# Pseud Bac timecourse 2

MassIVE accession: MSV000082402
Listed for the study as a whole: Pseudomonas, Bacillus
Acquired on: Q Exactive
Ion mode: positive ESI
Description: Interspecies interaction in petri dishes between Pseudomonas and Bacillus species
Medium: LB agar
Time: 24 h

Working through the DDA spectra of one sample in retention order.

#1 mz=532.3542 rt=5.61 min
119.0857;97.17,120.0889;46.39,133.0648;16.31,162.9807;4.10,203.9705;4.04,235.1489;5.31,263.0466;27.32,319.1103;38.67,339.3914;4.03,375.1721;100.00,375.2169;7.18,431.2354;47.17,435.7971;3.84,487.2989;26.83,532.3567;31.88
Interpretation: No confident match or formula.

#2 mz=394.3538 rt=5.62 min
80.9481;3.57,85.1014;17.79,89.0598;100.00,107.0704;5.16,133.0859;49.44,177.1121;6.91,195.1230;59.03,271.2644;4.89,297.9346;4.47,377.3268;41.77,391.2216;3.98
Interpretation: C21H48NO5+; most likely C21H44O5 as [M+NH4]+. No structure assigned. Likely class: Organooxygen compounds. Estimated probability 0.94.
Candidates for C21H44O5 [M+NH4]+, with the chance of each: 2-[2-[2-(2-tridecoxyethoxy)ethoxy]ethoxy]ethanol, CCCCCCCCCCCCCOCCOCCOCCOCCO, p=13%; 2-[2-[2-(2-tridecan-7-yloxyethoxy)ethoxy]ethoxy]ethanol, CCCCCCC(CCCCCC)OCCOCCOCCOCCO, p=6%; CCCCCCCCCCCC(C)OCCOCCOCCOCCO (in silico), p=4%; other, p=77%
Peak assignments: 377.3268 C21H45O5+ loss of NH3; 195.1230 C8H19O5+; 107.0704 C4H11O3+; 85.1014 C6H13+

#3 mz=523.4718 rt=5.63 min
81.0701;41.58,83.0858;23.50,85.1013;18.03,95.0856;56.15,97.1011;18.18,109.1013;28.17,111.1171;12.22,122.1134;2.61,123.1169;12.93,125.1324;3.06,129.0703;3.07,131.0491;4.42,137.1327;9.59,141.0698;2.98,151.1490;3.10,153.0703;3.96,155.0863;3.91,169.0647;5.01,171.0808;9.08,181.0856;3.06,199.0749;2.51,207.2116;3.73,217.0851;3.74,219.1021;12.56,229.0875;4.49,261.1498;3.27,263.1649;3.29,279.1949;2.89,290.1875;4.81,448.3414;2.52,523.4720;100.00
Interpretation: Tentative composition C33H63O4+. Estimated probability 0.66.
Peak assignments: 523.4720 C33H63O4+ precursor; 279.1949 C17H27O3+; 207.2116 C15H27+; 181.0856 C10H13O3+; 155.0863 C12H11+; 151.1490 C11H19+; 141.0698 C11H9+; 137.1327 C10H17+; 131.0491 C9H7O+; 129.0703 C10H9+; 125.1324 C9H17+; 123.1169 C9H15+; 111.1171 C8H15+; 109.1013 C8H13+; 97.1011 C7H13+; 95.0856 C7H11+; 85.1013 C6H13+; 83.0858 C6H11+; 81.0701 C6H9+

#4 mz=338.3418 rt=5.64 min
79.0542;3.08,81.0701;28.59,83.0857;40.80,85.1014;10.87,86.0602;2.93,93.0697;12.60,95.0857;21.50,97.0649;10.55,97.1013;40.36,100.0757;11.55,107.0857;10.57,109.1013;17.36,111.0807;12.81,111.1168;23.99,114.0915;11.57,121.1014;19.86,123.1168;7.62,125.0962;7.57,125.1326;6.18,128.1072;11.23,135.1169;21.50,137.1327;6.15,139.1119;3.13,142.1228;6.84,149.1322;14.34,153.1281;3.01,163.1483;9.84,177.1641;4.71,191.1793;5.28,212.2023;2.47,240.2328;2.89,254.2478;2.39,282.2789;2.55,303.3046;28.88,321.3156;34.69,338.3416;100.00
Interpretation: The ion is C22H44NO+. Likely class: Fatty Acyls. Estimated probability 1.00.
Peak assignments: 338.3416 C22H44NO+ precursor; 321.3156 C22H41O+ loss of NH3; 303.3046 C22H39+ loss of H2O + NH3; 282.2789 C18H36NO+ loss of C4H8; 254.2478 C16H32NO+ loss of C6H12; 240.2328 C15H30NO+ loss of C7H14; 177.1641 C13H21+; 163.1483 C12H19+; 153.1281 C10H17O+; 149.1322 C11H17+; 142.1228 C8H16NO+; 139.1119 C9H15O+; 137.1327 C10H17+; 135.1169 C10H15+; 128.1072 C7H14NO+; 125.1326 C9H17+; 125.0962 C8H13O+; 123.1168 C9H15+; 121.1014 C9H13+; 114.0915 C6H12NO+; 111.1168 C8H15+; 111.0807 C7H11O+; 109.1013 C8H13+; 107.0857 C8H11+; 100.0757 C5H10NO+; 97.1013 C7H13+; 97.0649 C6H9O+; 95.0857 C7H11+; 93.0697 C7H9+; 86.0602 C4H8NO+; 85.1014 C6H13+; 83.0857 C6H11+; 81.0701 C6H9+; 79.0542 C6H7+

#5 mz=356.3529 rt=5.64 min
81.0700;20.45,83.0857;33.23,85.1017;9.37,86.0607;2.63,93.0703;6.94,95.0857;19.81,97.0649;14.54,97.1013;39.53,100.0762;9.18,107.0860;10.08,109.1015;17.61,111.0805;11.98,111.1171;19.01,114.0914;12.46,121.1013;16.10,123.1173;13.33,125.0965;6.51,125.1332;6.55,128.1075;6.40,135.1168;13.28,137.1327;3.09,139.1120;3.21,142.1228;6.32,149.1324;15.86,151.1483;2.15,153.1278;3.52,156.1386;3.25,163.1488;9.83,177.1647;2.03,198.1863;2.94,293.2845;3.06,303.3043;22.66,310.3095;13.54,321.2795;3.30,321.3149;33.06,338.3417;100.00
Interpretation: The ion is C22H46NO2+. Likely class: Fatty Acyls. Estimated probability 1.00.
Peak assignments: 338.3417 C22H44NO+ loss of H2O; 321.3149 C22H41O+ loss of H2O + NH3; 310.3095 C20H40NO+ loss of C2H6O; 303.3043 C22H39+ loss of 2 H2O + NH3; 163.1488 C12H19+; 149.1324 C11H17+; 142.1228 C8H16NO+; 135.1168 C10H15+; 128.1075 C7H14NO+; 125.1332 C9H17+; 125.0965 C8H13O+; 123.1173 C9H15+; 121.1013 C9H13+; 114.0914 C6H12NO+; 111.1171 C8H15+; 111.0805 C7H11O+; 109.1015 C8H13+; 107.0860 C8H11+; 100.0762 C5H10NO+; 97.1013 C7H13+; 97.0649 C6H9O+; 95.0857 C7H11+; 93.0703 C7H9+; 85.1017 C6H13+; 83.0857 C6H11+; 81.0700 C6H9+

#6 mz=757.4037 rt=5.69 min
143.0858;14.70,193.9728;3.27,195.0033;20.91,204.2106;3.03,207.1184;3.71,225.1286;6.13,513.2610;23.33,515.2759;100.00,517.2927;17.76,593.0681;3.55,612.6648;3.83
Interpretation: Not annotated.

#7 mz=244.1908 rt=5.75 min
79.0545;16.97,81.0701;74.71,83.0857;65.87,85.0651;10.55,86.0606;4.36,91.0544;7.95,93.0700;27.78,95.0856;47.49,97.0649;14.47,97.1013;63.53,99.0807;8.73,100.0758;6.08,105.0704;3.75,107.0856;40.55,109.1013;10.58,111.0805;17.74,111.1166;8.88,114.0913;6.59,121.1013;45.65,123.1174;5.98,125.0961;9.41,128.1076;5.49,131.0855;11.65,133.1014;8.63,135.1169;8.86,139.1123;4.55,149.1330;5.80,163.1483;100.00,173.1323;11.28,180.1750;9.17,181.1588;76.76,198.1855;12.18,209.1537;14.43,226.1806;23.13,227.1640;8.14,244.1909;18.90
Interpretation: The ion is C13H26NO3+. Estimated probability 1.00.
Peak assignments: 244.1909 C13H26NO3+ precursor; 227.1640 C13H23O3+ loss of NH3; 226.1806 C13H24NO2+ loss of H2O; 209.1537 C13H21O2+ loss of H2O + NH3; 198.1855 C12H24NO+ loss of CH2O2; 181.1588 C12H21O+ loss of CH5NO2; 180.1750 C12H22N+ loss of CH2O2 + H2O; 173.1323 C13H17+ loss of H9NO3; 163.1483 C12H19+ loss of CH7NO3; 149.1330 C11H17+ loss of C2H9NO3; 139.1123 C9H15O+; 135.1169 C10H15+; 133.1014 C10H13+; 131.0855 C10H11+; 128.1076 C7H14NO+; 125.0961 C8H13O+; 123.1174 C9H15+; 121.1013 C9H13+; 114.0913 C6H12NO+; 111.1166 C8H15+; 111.0805 C7H11O+; 109.1013 C8H13+; 107.0856 C8H11+; 100.0758 C5H10NO+; 99.0807 C6H11O+; 97.1013 C7H13+; 97.0649 C6H9O+; 95.0856 C7H11+; 93.0700 C7H9+; 91.0544 C7H7+; 86.0606 C4H8NO+; 85.0651 C5H9O+; 83.0857 C6H11+; 81.0701 C6H9+; 79.0545 C6H7+

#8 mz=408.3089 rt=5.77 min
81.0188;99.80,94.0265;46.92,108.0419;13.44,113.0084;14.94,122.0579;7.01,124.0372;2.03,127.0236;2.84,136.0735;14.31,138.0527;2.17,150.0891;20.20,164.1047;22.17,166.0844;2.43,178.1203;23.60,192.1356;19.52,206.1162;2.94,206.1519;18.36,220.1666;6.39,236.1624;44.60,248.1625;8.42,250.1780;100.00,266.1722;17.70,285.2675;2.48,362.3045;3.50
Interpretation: Unknown.

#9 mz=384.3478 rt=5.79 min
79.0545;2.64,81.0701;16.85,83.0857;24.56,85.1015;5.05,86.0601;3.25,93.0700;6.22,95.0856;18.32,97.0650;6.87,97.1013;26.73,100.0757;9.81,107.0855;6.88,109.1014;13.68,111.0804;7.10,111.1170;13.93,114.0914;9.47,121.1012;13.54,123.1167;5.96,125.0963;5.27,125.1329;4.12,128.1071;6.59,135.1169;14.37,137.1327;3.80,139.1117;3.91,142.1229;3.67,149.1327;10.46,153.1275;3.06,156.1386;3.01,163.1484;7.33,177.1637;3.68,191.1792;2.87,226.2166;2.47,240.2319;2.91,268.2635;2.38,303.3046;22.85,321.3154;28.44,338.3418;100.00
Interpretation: C23H46NO3+; most likely C23H45NO3 as [M+H]+. No structure assigned. Estimated probability 0.98.
Candidates for C23H45NO3 [M+H]+, with the chance of each: 23-amino-23-oxotricosanoic acid, NC(=O)CCCCCCCCCCCCCCCCCCCCCC(=O)O, p=14%; other, p=86%
Peak assignments: 338.3418 C22H44NO+ loss of CH2O2; 321.3154 C22H41O+ loss of CH5NO2; 303.3046 C22H39+ loss of CH7NO3; 163.1484 C12H19+; 149.1327 C11H17+; 135.1169 C10H15+; 128.1071 C7H14NO+; 125.1329 C9H17+; 125.0963 C8H13O+; 123.1167 C9H15+; 121.1012 C9H13+; 114.0914 C6H12NO+; 111.1170 C8H15+; 111.0804 C7H11O+; 109.1014 C8H13+; 107.0855 C8H11+; 100.0757 C5H10NO+; 97.1013 C7H13+; 97.0650 C6H9O+; 95.0856 C7H11+; 93.0700 C7H9+; 85.1015 C6H13+; 83.0857 C6H11+; 81.0701 C6H9+

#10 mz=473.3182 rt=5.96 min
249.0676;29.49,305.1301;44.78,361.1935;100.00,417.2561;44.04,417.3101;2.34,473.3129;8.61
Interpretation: C29H46O3P+; most likely C29H45O3P as [M+H]+. No structure assigned. Likely class: Benzene and substituted derivatives. Estimated probability 0.92.
Candidates for C29H45O3P [M+H]+, with the chance of each: CC(C)(C)c1ccc(OP(C)(=O)Oc2ccc(C(C)(C)C)cc2C(C)(C)C)c(C(C)(C)C)c1, p=25%; bis(2,4-ditert-butylphenyl) methyl phosphite, COP(Oc1ccc(C(C)(C)C)cc1C(C)(C)C)Oc1ccc(C(C)(C)C)cc1C(C)(C)C, p=14%; Cc1cc(C(C)(C)C)c(OP(O)Oc2ccc(C(C)(C)C)cc2C(C)(C)C)c(C(C)(C)C)c1, p=11%; other, p=50%
Peak assignments: 473.3129 C29H46O3P+ precursor; 417.2561 C25H38O3P+ loss of C4H8; 361.1935 C21H30O3P+; 305.1301 C17H22O3P+; 249.0676 C13H14O3P+

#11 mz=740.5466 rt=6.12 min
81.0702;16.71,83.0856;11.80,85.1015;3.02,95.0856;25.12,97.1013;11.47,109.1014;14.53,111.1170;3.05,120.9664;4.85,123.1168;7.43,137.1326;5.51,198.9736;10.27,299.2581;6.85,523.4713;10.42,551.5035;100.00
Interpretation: phosphatidylglycerol (or its isomer BMP); PG 32:0; C38H75O10P; [M+NH4]+. Sum composition; the individual chains are not resolved.
Peak assignments: 551.5035 C35H67O4+; 523.4713 C33H63O4+; 299.2581 C18H35O3+; 137.1326 C10H17+; 123.1168 C9H15+; 109.1014 C8H13+; 97.1013 C7H13+; 95.0856 C7H11+; 83.0856 C6H11+; 81.0702 C6H9+

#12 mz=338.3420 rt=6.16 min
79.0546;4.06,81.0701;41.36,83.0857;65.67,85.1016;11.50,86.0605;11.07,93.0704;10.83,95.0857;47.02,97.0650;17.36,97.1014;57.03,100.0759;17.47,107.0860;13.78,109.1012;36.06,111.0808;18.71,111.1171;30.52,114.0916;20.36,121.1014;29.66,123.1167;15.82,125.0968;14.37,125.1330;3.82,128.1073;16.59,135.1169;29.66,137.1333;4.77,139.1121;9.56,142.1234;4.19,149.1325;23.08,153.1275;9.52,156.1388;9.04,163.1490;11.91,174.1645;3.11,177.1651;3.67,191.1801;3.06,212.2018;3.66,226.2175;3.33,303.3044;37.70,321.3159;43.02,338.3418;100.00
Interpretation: The ion is C22H44NO+. Likely class: Fatty Acyls. May be an in-source fragment. Estimated probability 1.00.
Peak assignments: 338.3418 C22H44NO+ precursor; 321.3159 C22H41O+ loss of NH3; 303.3044 C22H39+ loss of H2O + NH3; 226.2175 C14H28NO+; 212.2018 C13H26NO+; 163.1490 C12H19+; 156.1388 C9H18NO+; 153.1275 C10H17O+; 149.1325 C11H17+; 142.1234 C8H16NO+; 139.1121 C9H15O+; 137.1333 C10H17+; 135.1169 C10H15+; 128.1073 C7H14NO+; 125.1330 C9H17+; 125.0968 C8H13O+; 123.1167 C9H15+; 121.1014 C9H13+; 114.0916 C6H12NO+; 111.1171 C8H15+; 111.0808 C7H11O+; 109.1012 C8H13+; 107.0860 C8H11+; 100.0759 C5H10NO+; 97.1014 C7H13+; 97.0650 C6H9O+; 95.0857 C7H11+; 93.0704 C7H9+; 86.0605 C4H8NO+; 85.1016 C6H13+; 83.0857 C6H11+; 81.0701 C6H9+; 79.0546 C6H7+
